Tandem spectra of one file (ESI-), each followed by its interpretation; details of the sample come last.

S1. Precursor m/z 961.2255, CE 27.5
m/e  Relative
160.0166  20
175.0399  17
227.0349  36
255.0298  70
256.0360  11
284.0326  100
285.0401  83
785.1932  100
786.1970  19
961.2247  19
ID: Likely formula C43H46O25 ([M-H]-, ion C43H45O25-). Class: Flavonoids. Estimated probability 0.96.

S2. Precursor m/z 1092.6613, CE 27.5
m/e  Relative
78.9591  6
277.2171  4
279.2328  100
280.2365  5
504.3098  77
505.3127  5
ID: No annotation.

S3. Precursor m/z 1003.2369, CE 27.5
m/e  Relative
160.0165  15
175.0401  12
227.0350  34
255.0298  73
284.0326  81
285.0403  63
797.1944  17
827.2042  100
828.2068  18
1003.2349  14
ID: Likely formula C45H48O26 ([M-H]-, ion C45H47O26-). Class: Flavonoids. Estimated probability 0.95.

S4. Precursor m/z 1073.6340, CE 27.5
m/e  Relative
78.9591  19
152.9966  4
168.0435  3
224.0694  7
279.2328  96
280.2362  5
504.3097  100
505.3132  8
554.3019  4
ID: No annotation.

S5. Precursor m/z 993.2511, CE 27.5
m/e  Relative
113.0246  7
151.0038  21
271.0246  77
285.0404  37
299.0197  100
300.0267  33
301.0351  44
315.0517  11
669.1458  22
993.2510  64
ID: Main product ions: 669.1458 C32H29O16-, 315.0517 C16H11O7-, 301.0351 C15H9O7-, 285.0404 C15H9O6-, 113.0246 C5H5O3-. Likely formula C44H50O26 ([M-H]-, ion C44H49O26-). Class: Flavonoids. Estimated probability 0.96.
Chance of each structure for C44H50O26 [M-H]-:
  COc1cc(C=CC(=O)OCC2OC(Oc3cc(O)c4c(=O)c(OC5OC(CO)C(O)C(O)C5OC5OC(CO)C(O)C(O)C5O)c(-c5ccc(O)c(O)c5)oc4c3)C(O)C(O)C2O)cc(OC)c1O (in silico) 0.13
  COc1cc(C=CC(=O)OCC2OC(OC3C(Oc4c(-c5ccc(O)c(O)c5)oc5cc(OC6OC(CO)C(O)C(O)C6O)cc(O)c5c4=O)OC(CO)C(O)C3O)C(O)C(O)C2O)cc(OC)c1O 0.04
  COc1cc(C=CC(=O)OCC2OC(Oc3cc(-c4oc5cc(O)cc(O)c5c(=O)c4OC4OC(CO)C(O)C(O)C4OC4OC(CO)C(O)C(O)C4O)ccc3O)C(O)C(O)C2O)cc(OC)c1O (in silico) 0.03
  something else 0.80

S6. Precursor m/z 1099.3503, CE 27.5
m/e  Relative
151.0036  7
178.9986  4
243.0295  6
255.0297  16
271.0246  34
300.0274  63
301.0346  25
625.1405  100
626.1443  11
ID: Unknown.

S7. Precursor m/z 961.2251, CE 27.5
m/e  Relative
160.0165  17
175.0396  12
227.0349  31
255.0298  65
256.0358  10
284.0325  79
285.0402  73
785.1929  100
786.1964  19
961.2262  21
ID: Likely formula C43H46O25 ([M-H]-, ion C43H45O25-). Class: Flavonoids. Estimated probability 0.96.

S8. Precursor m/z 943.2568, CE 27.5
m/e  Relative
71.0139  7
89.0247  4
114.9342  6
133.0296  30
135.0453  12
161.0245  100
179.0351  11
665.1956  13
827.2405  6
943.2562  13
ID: No confident match or formula.

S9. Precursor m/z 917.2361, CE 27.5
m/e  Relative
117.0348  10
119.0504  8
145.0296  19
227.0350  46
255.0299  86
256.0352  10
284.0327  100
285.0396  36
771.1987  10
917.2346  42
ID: Main product ions: 227.0350 C13H7O4-, 145.0296 C9H5O2-. Likely formula C42H46O23 ([M-H]-, ion C42H45O23-). Class: Flavonoids. Estimated probability 0.96.

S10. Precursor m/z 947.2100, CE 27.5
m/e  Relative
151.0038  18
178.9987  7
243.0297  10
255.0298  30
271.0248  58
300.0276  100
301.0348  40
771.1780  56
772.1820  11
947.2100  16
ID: Main product ions: 771.1780 C36H35O19-, 243.0297 C13H7O5-. Likely formula C42H44O25 ([M-H]-, ion C42H43O25-). Class: Flavonoids. Estimated probability 0.91.

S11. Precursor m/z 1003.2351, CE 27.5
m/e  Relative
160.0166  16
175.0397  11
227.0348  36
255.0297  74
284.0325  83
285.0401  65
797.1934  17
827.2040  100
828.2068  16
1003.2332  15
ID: Likely formula C45H48O26 ([M-H]-, ion C45H47O26-). Class: Flavonoids. Estimated probability 0.95.

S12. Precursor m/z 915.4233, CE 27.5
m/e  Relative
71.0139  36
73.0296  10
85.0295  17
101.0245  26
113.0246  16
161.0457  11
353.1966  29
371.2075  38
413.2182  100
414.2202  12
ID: Fragments: 413.2182 C21H33O8-, 371.2075 C19H31O7-, 71.0139 C3H3O2-. The ion is C44H67O20-. Estimated probability 0.92.

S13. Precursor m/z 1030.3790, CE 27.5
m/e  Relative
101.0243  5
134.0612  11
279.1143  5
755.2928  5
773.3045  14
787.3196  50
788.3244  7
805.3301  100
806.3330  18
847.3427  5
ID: No annotation.

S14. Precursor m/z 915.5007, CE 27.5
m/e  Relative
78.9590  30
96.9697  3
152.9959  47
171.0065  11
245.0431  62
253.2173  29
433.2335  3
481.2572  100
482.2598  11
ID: No confident match or formula.

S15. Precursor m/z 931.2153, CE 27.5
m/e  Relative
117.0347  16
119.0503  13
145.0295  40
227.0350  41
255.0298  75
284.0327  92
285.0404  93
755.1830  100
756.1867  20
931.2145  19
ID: Main product ions: 755.1830 C36H35O18-, 285.0404 C15H9O6-, 227.0350 C13H7O4-, 145.0295 C9H5O2-, 119.0503 C8H7O-, 117.0347 C8H5O-. Likely formula C42H44O24 ([M-H]-, ion C42H43O24-). Class: Flavonoids. Estimated probability 0.96.

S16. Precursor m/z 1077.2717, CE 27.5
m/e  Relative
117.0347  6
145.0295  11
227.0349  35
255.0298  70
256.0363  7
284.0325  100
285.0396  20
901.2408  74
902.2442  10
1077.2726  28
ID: Assigned ions: 901.2408 C42H45O22-, 227.0349 C13H7O4-, 145.0295 C9H5O2-. Likely formula C48H54O28 ([M-H]-, ion C48H53O28-). Class: Flavonoids. Estimated probability 0.97.

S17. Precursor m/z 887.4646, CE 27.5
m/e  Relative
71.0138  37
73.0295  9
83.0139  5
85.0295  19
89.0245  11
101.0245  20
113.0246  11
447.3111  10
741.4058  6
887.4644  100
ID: Likely formula C44H72O18 ([M-H]-, ion C44H71O18-). Class: Steroids and steroid derivatives. Estimated probability 0.98.

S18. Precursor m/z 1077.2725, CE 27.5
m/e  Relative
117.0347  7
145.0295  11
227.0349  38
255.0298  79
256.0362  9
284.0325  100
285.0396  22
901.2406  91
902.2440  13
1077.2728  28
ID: Likely formula C48H54O28 ([M-H]-, ion C48H53O28-). Class: Flavonoids. Estimated probability 0.97.

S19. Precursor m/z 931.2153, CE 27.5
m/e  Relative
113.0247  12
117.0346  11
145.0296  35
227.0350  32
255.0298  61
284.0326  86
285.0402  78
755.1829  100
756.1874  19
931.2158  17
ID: Likely formula C42H44O24 ([M-H]-, ion C42H43O24-). Class: Flavonoids. Estimated probability 0.96.

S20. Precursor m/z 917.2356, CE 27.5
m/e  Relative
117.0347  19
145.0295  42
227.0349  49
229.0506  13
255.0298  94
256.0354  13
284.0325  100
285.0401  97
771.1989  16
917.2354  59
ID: Fragment formulas: 285.0401 C15H9O6-, 227.0349 C13H7O4-. Likely formula C42H46O23 ([M-H]-, ion C42H45O23-). Class: Flavonoids. Estimated probability 0.96.

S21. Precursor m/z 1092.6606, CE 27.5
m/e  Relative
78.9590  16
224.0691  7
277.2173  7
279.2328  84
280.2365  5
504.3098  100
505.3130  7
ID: Unassigned.

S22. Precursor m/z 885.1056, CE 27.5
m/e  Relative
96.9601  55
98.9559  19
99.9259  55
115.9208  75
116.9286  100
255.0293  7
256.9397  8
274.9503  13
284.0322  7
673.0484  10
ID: Not annotated.

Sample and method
Study organism: Allium macrostemon
Mass spectrometer: Q Exactive
Data set: Reference metabolome of Allium macrostemon, several tissues, redundant spectra removed
